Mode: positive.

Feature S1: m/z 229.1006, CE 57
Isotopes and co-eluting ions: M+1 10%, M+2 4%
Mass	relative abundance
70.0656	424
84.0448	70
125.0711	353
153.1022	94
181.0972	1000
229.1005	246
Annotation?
The ion is C10H17N2O2S+. Confidence 1.00. Retention 31 s.
Assigned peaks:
70.0656 = C4H8N+
84.0448 = C4H6NO+
125.0711 = C6H9N2O+
153.1022 = C8H13N2O+
181.0972 = C9H13N2O2+
229.1005 = C10H17N2O2S+ (precursor)

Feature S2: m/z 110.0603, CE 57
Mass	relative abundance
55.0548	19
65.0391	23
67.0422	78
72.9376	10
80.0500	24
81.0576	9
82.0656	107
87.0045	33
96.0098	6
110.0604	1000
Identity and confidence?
The ion is C6H8NO+. Possibly formed in the source. Confidence 1.00. Retention 31 s.
Assigned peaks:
55.0548 = C4H7+
65.0391 = C5H5+
80.0500 = C5H6N+
82.0656 = C5H8N+
110.0604 = C6H8NO+ (precursor)

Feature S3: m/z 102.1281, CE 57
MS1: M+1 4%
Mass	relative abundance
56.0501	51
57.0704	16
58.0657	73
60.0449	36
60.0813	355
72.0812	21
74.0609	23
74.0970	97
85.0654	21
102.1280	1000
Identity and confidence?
The ion is C6H16N+. Confidence 1.00. Retention 32 s.
Assigned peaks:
57.0704 = C4H9+
58.0657 = C3H8N+
60.0813 = C3H10N+
72.0812 = C4H10N+
74.0970 = C4H12N+
102.1280 = C6H16N+ (precursor)

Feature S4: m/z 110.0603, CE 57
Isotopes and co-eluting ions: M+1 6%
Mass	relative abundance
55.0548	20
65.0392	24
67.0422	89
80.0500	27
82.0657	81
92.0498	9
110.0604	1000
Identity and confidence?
The ion is C6H8NO+. Likely class: Pyridines and derivatives. Possibly formed in the source. Confidence 1.00. Retention 27 s.
Assigned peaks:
55.0548 = C4H7+
65.0392 = C5H5+
80.0500 = C5H6N+
82.0657 = C5H8N+
92.0498 = C6H6N+
110.0604 = C6H8NO+ (precursor)

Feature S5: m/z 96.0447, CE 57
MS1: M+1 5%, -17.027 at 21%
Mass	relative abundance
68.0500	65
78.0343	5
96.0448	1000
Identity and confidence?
The ion is C5H6NO+. Possibly formed in the source. Confidence 1.00. Retention 33 s.
Assigned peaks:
68.0500 = C4H6N+
78.0343 = C5H4N+
96.0448 = C5H6NO+ (precursor)

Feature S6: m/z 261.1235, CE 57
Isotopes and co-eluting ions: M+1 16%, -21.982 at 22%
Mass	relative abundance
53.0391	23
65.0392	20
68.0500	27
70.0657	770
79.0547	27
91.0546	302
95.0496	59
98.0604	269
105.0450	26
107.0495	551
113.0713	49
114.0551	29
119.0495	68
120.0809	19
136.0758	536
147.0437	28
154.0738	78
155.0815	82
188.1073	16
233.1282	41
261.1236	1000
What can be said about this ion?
[M+H]+, C14H16N2O3, O=C1C(Cc2ccc(O)cc2)N=C(O)C2CCCN12, cyclo(tyrosyl-prolyl) [level 2]. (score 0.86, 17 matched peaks). Retention 32 s.
Assigned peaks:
70.0657 = C4H8N+ pyrrolinium (proline/pyrrolidine immonium)
79.0547 = C6H7+
91.0546 = C7H7+ benzyl/tropylium
95.0496 = C6H7O+ from *c1ccc(O)cc1
98.0604 = C5H8NO+
105.0450 = C6H5N2+
107.0495 = C7H7O+ hydroxybenzyl
113.0713 = C5H9N2O+
114.0551 = C5H8NO2+
119.0495 = C8H7O+
136.0758 = C8H10NO+ tyrosine immonium
147.0437 = C9H7O2+
154.0738 = C7H10N2O2+•
155.0815 = C7H11N2O2+ from *C1N=C(O)C2CCCN2C1=O
188.1073 = C12H14NO+
233.1282 = C13H17N2O2+
261.1236 = C14H17N2O3+ (precursor)

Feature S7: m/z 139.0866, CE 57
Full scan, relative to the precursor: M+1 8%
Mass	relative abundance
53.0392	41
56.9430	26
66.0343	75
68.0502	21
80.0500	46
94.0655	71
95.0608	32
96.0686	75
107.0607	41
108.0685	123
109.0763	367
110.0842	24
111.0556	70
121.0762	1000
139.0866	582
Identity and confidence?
C7H11N2O+; most likely C7H10N2O as [M+H]+. No structure assigned. Confidence 0.90. Retention 28 s.
Assigned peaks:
53.0392 = C4H5+
66.0343 = C4H4N+
80.0500 = C5H6N+
94.0655 = C6H8N+
107.0607 = C6H7N2+
108.0685 = C6H8N2+•
109.0763 = C6H9N2+
111.0556 = C5H7N2O+
121.0762 = C7H9N2+
139.0866 = C7H11N2O+ (precursor)
Chance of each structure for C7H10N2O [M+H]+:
2-(3-methylpyrazin-2-yl)ethanol, Cc1nccnc1CCO (0.30)
2-(6-methylpyrazin-2-yl)ethanol, Cc1cncc(CCO)n1 (0.21)
2-(5-methylpyrazin-2-yl)ethanol, Cc1cnc(CCO)cn1 (0.05)
3-(2-methyl-1H-imidazol-5-yl)prop-2-en-1-ol, Cc1ncc(C=CCO)[nH]1 (0.03)
not listed (0.41)

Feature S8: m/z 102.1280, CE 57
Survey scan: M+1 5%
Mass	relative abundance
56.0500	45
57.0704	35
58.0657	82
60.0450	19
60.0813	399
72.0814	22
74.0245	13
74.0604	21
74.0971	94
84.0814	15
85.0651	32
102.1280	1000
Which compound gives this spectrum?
The ion is C6H16N+. Confidence 0.99. Retention 28 s.
Assigned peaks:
57.0704 = C4H9+
58.0657 = C3H8N+
60.0813 = C3H10N+
72.0814 = C4H10N+
74.0971 = C4H12N+
102.1280 = C6H16N+ (precursor)

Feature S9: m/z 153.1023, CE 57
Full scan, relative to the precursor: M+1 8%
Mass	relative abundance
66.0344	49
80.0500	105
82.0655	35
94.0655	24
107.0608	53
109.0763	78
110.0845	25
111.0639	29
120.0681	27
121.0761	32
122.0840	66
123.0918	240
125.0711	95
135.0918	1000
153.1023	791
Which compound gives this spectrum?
The ion is C8H13N2O+. Confidence 1.00. Retention 31 s.
Assigned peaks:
66.0344 = C4H4N+
80.0500 = C5H6N+
107.0608 = C6H7N2+
109.0763 = C6H9N2+
123.0918 = C7H11N2+
125.0711 = C6H9N2O+
135.0918 = C8H11N2+
153.1023 = C8H13N2O+ (precursor)

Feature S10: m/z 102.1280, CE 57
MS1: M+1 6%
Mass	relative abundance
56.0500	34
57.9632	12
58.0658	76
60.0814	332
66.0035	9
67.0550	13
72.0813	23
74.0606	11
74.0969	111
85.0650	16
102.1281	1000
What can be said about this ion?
The ion is C6H16N+. Likely class: Organonitrogen compounds. Confidence 1.00. Retention 23 s.
Assigned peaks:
58.0658 = C3H8N+
60.0814 = C3H10N+
72.0813 = C4H10N+
74.0969 = C4H12N+
102.1281 = C6H16N+ (precursor)

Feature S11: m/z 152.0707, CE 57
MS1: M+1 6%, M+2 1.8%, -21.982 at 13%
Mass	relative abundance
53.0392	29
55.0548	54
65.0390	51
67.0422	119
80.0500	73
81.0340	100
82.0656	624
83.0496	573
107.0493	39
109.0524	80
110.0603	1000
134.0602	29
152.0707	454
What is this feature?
The ion is C8H10NO2+. Confidence 1.00. Retention 31 s.
Assigned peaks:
55.0548 = C4H7+
65.0390 = C5H5+
80.0500 = C5H6N+
81.0340 = C5H5O+
82.0656 = C5H8N+
83.0496 = C5H7O+
110.0603 = C6H8NO+
152.0707 = C8H10NO2+ (precursor)

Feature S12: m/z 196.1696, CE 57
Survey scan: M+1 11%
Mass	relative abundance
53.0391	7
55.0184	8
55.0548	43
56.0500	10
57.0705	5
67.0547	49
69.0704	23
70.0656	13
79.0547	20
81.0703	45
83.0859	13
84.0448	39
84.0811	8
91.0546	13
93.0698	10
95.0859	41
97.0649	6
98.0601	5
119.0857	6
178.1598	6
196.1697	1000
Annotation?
C12H22NO+; most likely C12H21NO as [M+H]+. No structure assigned. Confidence 0.75. Retention 21 s.
Assigned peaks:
53.0391 = C4H5+
55.0184 = C3H3O+
55.0548 = C4H7+
56.0500 = C3H6N+
57.0705 = C4H9+
67.0547 = C5H7+
69.0704 = C5H9+
70.0656 = C4H8N+
79.0547 = C6H7+
81.0703 = C6H9+
83.0859 = C6H11+
84.0448 = C4H6NO+
84.0811 = C5H10N+
91.0546 = C7H7+
93.0698 = C7H9+
95.0859 = C7H11+
97.0649 = C6H9O+
98.0601 = C5H8NO+
119.0857 = C9H11+
178.1598 = C12H20N+
196.1697 = C12H22NO+ (precursor)
Chance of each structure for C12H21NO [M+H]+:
5-[(E)-oct-1-enyl]pyrrolidin-2-one, CCCCCCC=CC1CCC(=O)N1 (0.17)
not listed (0.83)

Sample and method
MS platform: Thermo Q Exactive HF hybrid Orbitrap
Material: bacterial growth medium
Run type: medium control
Medium: Brain Heart Infusion
Treatment: Quetiapinefumarate
Dose: 20 µM
Data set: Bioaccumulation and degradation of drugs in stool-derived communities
